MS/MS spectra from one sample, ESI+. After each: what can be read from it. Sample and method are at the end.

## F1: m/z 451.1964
major (30-100%): 147.044 [C9H7O2+] | moderate (5-30%): 91.055 [C7H7+]; 119.049 [C8H7O+]; 309.097 [C15H17O7+ (loss of C8H14O2)] | minor (0-5%): 69.034; 69.939; 79.055; 81.034; 81.070; 85.029; 95.050; 105.070; 107.050; 107.086 [C8H11+]; 125.096; 137.060; 151.039; 161.060; 165.055 [C9H9O3+]; 167.107; 291.086
The ion is C23H31O9+. Energy setting: 27.5.

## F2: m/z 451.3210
major (30-100%): 81.071 [C6H9+]; 93.071 [C7H9+]; 95.086 [C7H11+]; 105.070 [C8H9+]; 107.086 [C8H11+]; 109.102 [C8H13+]; 119.086 [C9H11+]; 121.102 [C9H13+]; 133.101 [C10H13+]; 145.101 [C11H13+]; 159.117 [C12H15+]; 173.133 [C13H17+]; 175.148 [C13H19+]; 187.148 [C14H19+]; 201.164; 213.164; 405.316 [C29H41O+ (loss of CH2O2)]; 451.322 [precursor] | moderate (5-30%): 55.055; 67.055 [C5H7+]; 79.055 [C6H7+]; 83.050 [C5H7O+]; 91.055 [C7H7+]; 123.117 [C9H15+]; 131.086 [C10H11+]; 143.086 [C11H11+]; 147.117 [C11H15+]; 157.101 [C12H13+]; 161.133 [C12H17+]; 171.117 [C13H15+]; 185.133; 189.164 [C14H21+]; 199.148 [C15H19+]; 257.154; 259.170; 433.310 [C30H41O2+ (loss of H2O)]
Level 3: related to the [M+H]+ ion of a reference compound, CC1(C(=O)O)CCC2(C)CCC3(C)C(=C2C1)CC(=O)C1C2(C)CCC(=O)C(C)(C)C2CCC13C, with -H2O (-18.0106 Da). That gives C30H43O3+. Most simply water lost: an anhydro form, or an in-source dehydration ion of the same compound, position undetermined. The link is tentative. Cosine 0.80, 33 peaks. Energy setting: 27.5.

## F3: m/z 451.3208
major (30-100%): 81.071 [C6H9+]; 91.055 [C7H7+]; 93.071 [C7H9+]; 95.086 [C7H11+]; 105.070 [C8H9+]; 107.086 [C8H11+]; 109.102 [C8H13+]; 119.086 [C9H11+]; 121.101 [C9H13+]; 131.086 [C10H11+]; 133.101 [C10H13+]; 145.101 [C11H13+]; 159.117 [C12H15+]; 173.133 [C13H17+]; 185.133 [C14H17+]; 187.148 [C14H19+]; 199.148 [C15H19+]; 201.164 [C15H21+]; 213.164; 219.174; 405.316 [C29H41O+ (loss of CH2O2)]; 433.310 [C30H41O2+ (loss of H2O)]; 451.321 [precursor] | moderate (5-30%): 67.055 [C5H7+]; 79.055 [C6H7+]; 123.117 [C9H15+]; 135.117 [C10H15+]; 143.086 [C11H11+]; 147.117 [C11H15+]; 157.101 [C12H13+]; 161.133 [C12H17+]; 171.117 [C13H15+]; 175.148 [C13H19+]; 197.133 [C15H17+]; 205.159; 211.149
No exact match. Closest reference: enoxolone, CC1(C(=O)O)CCC2(C)CCC3(C)C(=CC(=O)C4C5(C)CCC(O)C(C)(C)C5CCC43C)C2C1 ([M+H-H2O]+ 453.3363), shifted by -2.0157 (-H2). That gives C30H43O3+. The scaffold is a hypothesis. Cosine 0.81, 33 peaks. Energy setting: 27.5.

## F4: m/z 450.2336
major (30-100%): 85.029 [C4H5O2+]; 105.019 [C3H5O4+]; 127.039 [C6H7O3+]; 149.133 [C11H17+] | moderate (5-30%): 53.039 [C4H5+]; 55.019 [C3H3O+]; 69.034 [C4H5O+]; 73.029 [C3H5O2+]; 81.034 [C5H5O+]; 81.071 [C6H9+]; 87.008 [C3H3O3+]; 93.071 [C7H9+]; 95.086 [C7H11+]; 97.029 [C5H5O2+]; 99.044 [C5H7O2+]; 107.086 [C8H11+]; 109.029 [C6H5O2+]; 121.101 [C9H13+]; 123.117 [C9H15+]; 145.050 [C6H9O4+]; 159.029 [C6H7O5+]; 165.128 [C11H17O+]; 167.143 [C11H19O+]; 231.050 [C9H11O7+] | minor (0-5%): 57.034; 61.029 [C2H5O2+]; 69.071 [C5H9+]; 71.050 [C4H7O+]; 79.055 [C6H7+]; 91.055; 97.065; 109.101; 117.018; 129.019; 249.060; 259.098
Likely formula C20H32O10 ([M+NH4]+, ion C20H36NO10+). Energy setting: 27.5.

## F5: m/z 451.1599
major (30-100%): 107.050 [C7H7O+]; 161.060 [C10H9O2+]; 165.055 [C9H9O3+] | moderate (5-30%): 57.034 [C3H5O+]; 69.034 [C4H5O+]; 81.034 [C5H5O+]; 81.045; 81.070 [C6H9+]; 85.029 [C4H5O2+]; 91.055 [C7H7+]; 97.029 [C5H5O2+]; 105.070 [C8H9+]; 119.049 [C8H7O+]; 121.065 [C8H9O+]; 125.071; 127.039 [C6H7O3+]; 133.065 [C9H9O+]; 136.076; 137.060 [C8H9O2+]; 143.082; 147.044 [C9H7O2+]; 149.060 [C9H9O2+]; 164.071; 167.070 [C9H11O3+]; 168.074; 173.060 [C11H9O2+]; 175.076 [C11H11O2+]; 179.071 [C10H11O3+]; 203.070 [C12H11O3+]; 221.080 [C12H13O4+]; 227.071 [C14H11O3+]; 237.076 [C12H13O5+]; 245.081 [C14H13O4+]; 263.092 [C14H15O5+ (loss of C8H12O5)]; 271.145; 289.155
Likely formula C22H26O10 ([M+H]+, ion C22H27O10+). Energy setting: 27.5.

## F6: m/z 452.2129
major (30-100%): 81.071 [C6H9+]; 85.029 [C4H5O2+]; 95.086 [C7H11+]; 123.117 [C9H15+]; 151.112 [C10H15O+]; 169.123 [C10H17O2+] | moderate (5-30%): 67.055 [C5H7+]; 69.034 [C4H5O+]; 71.050 [C4H7O+]; 79.055 [C6H7+]; 81.034 [C5H5O+]; 87.008 [C3H3O3+]; 91.055 [C7H7+]; 93.071 [C7H9+]; 97.029 [C5H5O2+]; 97.102 [C7H13+]; 99.045 [C5H7O2+]; 105.019 [C3H5O4+]; 105.070 [C8H9+]; 107.086 [C8H11+]; 109.029 [C6H5O2+]; 109.065 [C7H9O+]; 109.102 [C8H13+]; 111.081 [C7H11O+]; 125.097 [C8H13O+]; 127.039 [C6H7O3+]; 133.101 [C10H13+]; 145.050 [C6H9O4+]; 159.029 [C6H7O5+]; 187.133 [C10H19O3+]; 231.051 [C9H11O7+]; 237.185 [C15H25O2+]; 249.061 [C9H13O8+]; 288.059; 290.063 | minor (0-5%): 289.061
Likely formula C19H30O11 ([M+NH4]+, ion C19H34NO11+). Energy setting: 27.5.

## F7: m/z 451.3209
major (30-100%): 79.055 [C6H7+]; 81.071 [C6H9+]; 91.055 [C7H7+]; 93.070 [C7H9+]; 95.086 [C7H11+]; 105.070 [C8H9+]; 107.086 [C8H11+]; 109.102 [C8H13+]; 119.086 [C9H11+]; 121.101 [C9H13+]; 131.086 [C10H11+]; 133.101 [C10H13+]; 145.101 [C11H13+]; 147.117 [C11H15+]; 157.101 [C12H13+]; 159.117 [C12H15+]; 161.133 [C12H17+]; 171.117 [C13H15+]; 173.133 [C13H17+]; 175.148 [C13H19+]; 185.133; 187.148 [C14H19+]; 199.148 [C15H19+]; 201.164; 213.164; 259.097; 405.316 [C29H41O+ (loss of CH2O2)]; 451.321 [precursor] | moderate (5-30%): 67.055 [C5H7+]; 83.050 [C5H7O+]; 97.065; 135.117 [C10H15+]; 143.086 [C11H11+]; 205.159; 219.174; 433.310 [C30H41O2+ (loss of H2O)]
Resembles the [M+H]+ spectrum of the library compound (CC1(C(=O)O)CCC2(C)CCC3(C)C(=C2C1)CC(=O)C1C2(C)CCC(=O)C(C)(C)C2CCC13C, m/z 469.3312); the precursor differs by -H2O. That gives C30H43O3+. Likely change: water lost: an anhydro form, or an in-source dehydration ion of the same compound. Treat the relationship as a lead only. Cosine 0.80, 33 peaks. Energy setting: 27.5.

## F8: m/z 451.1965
major (30-100%): 147.044 [C9H7O2+] | moderate (5-30%): 91.055 [C7H7+]; 119.050 [C8H7O+]; 309.097 [C15H17O7+ (loss of C8H14O2)] | minor (0-5%): 79.055; 81.034; 85.029; 107.086 [C8H11+]; 165.055 [C9H9O3+]; 291.086
The ion is C23H31O9+. Energy setting: 27.5.

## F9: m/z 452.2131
major (30-100%): 81.071 [C6H9+]; 95.086 [C7H11+]; 123.117 [C9H15+]; 151.112 [C10H15O+]; 169.123 [C10H17O2+] | moderate (5-30%): 55.055 [C4H7+]; 67.055 [C5H7+]; 69.034 [C4H5O+]; 71.050 [C4H7O+]; 79.055 [C6H7+]; 81.034 [C5H5O+]; 85.029 [C4H5O2+]; 87.008 [C3H3O3+]; 91.055 [C7H7+]; 93.071 [C7H9+]; 97.029 [C5H5O2+]; 99.044 [C5H7O2+]; 105.019 [C3H5O4+]; 105.070 [C8H9+]; 107.086 [C8H11+]; 109.029 [C6H5O2+]; 109.102 [C8H13+]; 111.081 [C7H11O+]; 121.102 [C9H13+]; 125.096 [C8H13O+]; 127.039 [C6H7O3+]; 133.101 [C10H13+]; 145.050 [C6H9O4+]; 187.133 [C10H19O3+]; 231.050 [C9H11O7+]; 237.185 [C15H25O2+]; 249.061 [C9H13O8+]; 288.058; 289.061; 290.063; 399.164
Likely formula C19H30O11 ([M+NH4]+, ion C19H34NO11+). Energy setting: 27.5.

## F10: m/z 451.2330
major (30-100%): 69.034 [C4H5O+]; 81.034 [C5H5O+]; 81.071 [C6H9+]; 85.029 [C4H5O2+]; 91.055 [C7H7+]; 93.071 [C7H9+]; 95.086 [C7H11+]; 105.070 [C8H9+]; 107.086 [C8H11+]; 109.102 [C8H13+]; 119.086 [C9H11+]; 121.101 [C9H13+]; 127.039 [C6H7O3+]; 131.086 [C10H11+]; 133.101 [C10H13+]; 145.101 [C11H13+]; 147.117 [C11H15+]; 159.117 [C12H15+]; 161.133 [C12H17+]; 175.148 [C13H19+]; 201.164 [C15H21+]; 203.180 [C15H23+]; 311.201 [C21H27O2+ (loss of C3H8O6)]; 329.211 [C21H29O3+ (loss of C3H6O5)]; 415.211 [C24H31O6+ (loss of 2 H2O)]; 433.222 [C24H33O7+ (loss of H2O)]; 451.232 [precursor] | moderate (5-30%): 67.055 [C5H7+]; 79.055 [C6H7+]; 97.029 [C5H5O2+]; 109.029 [C6H5O2+]; 157.102 [C12H13+]; 171.117 [C13H15+]; 173.133 [C13H17+]; 189.164 [C14H21+]; 215.179 [C16H23+]
The ion is C24H35O8+. Energy setting: 27.5.

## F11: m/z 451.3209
major (30-100%): 81.071 [C6H9+]; 91.055 [C7H7+]; 93.071 [C7H9+]; 95.086 [C7H11+]; 105.070 [C8H9+]; 107.086 [C8H11+]; 109.102 [C8H13+]; 119.086 [C9H11+]; 121.102 [C9H13+]; 133.101 [C10H13+]; 145.101 [C11H13+]; 147.117 [C11H15+]; 171.117 [C13H15+]; 173.133 [C13H17+]; 175.148 [C13H19+]; 187.148 [C14H19+]; 241.195 [C18H25+]; 405.316 [C29H41O+ (loss of CH2O2)]; 451.322 [precursor] | moderate (5-30%): 55.055 [C4H7+]; 67.055 [C5H7+]; 79.055 [C6H7+]; 83.050 [C5H7O+]; 123.117 [C9H15+]; 131.086 [C10H11+]; 135.117 [C10H15+]; 143.086 [C11H11+]; 149.133 [C11H17+]; 157.102 [C12H13+]; 159.117 [C12H15+]; 163.149 [C12H19+]; 199.148 [C15H19+]; 201.164 [C15H21+]; 213.164 [C16H21+]; 407.333 [C29H43O+ (loss of CO2)]; 433.310 [C30H41O2+ (loss of H2O)]
The ion is C30H43O3+. Energy setting: 27.5.

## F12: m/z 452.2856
major (30-100%): 71.050 [C4H7O+]; 81.071 [C6H9+]; 85.029 [C4H5O2+]; 93.070 [C7H9+]; 95.086 [C7H11+]; 105.070 [C8H9+]; 109.102 [C8H13+]; 123.117 [C9H15+]; 127.039 [C6H7O3+]; 133.101 [C10H13+]; 151.112 [C10H15O+]; 169.123 [C10H17O2+]; 219.175 [C15H23O+]; 237.185 [C15H25O2+]; 288.059; 290.063 | moderate (5-30%): 67.055 [C5H7+]; 69.034 [C4H5O+]; 79.055 [C6H7+]; 81.034 [C5H5O+]; 91.055 [C7H7+]; 97.029 [C5H5O2+]; 105.019 [C3H5O4+]; 107.086 [C8H11+]; 109.029 [C6H5O2+]; 121.101 [C9H13+]; 125.096 [C8H13O+]; 127.112 [C8H15O+]; 143.107 [C8H15O2+]; 145.049 [C6H9O4+]; 145.101 [C11H13+]; 146.060; 167.143 [C11H19O+]; 187.133 [C10H19O3+]; 201.164 [C15H21+]; 289.061
Likely formula C21H38O9 ([M+NH4]+, ion C21H42NO9+). Energy setting: 27.5.

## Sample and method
Organism listed for the study: Forsythia viridissima
Instrument: Q Exactive
Title: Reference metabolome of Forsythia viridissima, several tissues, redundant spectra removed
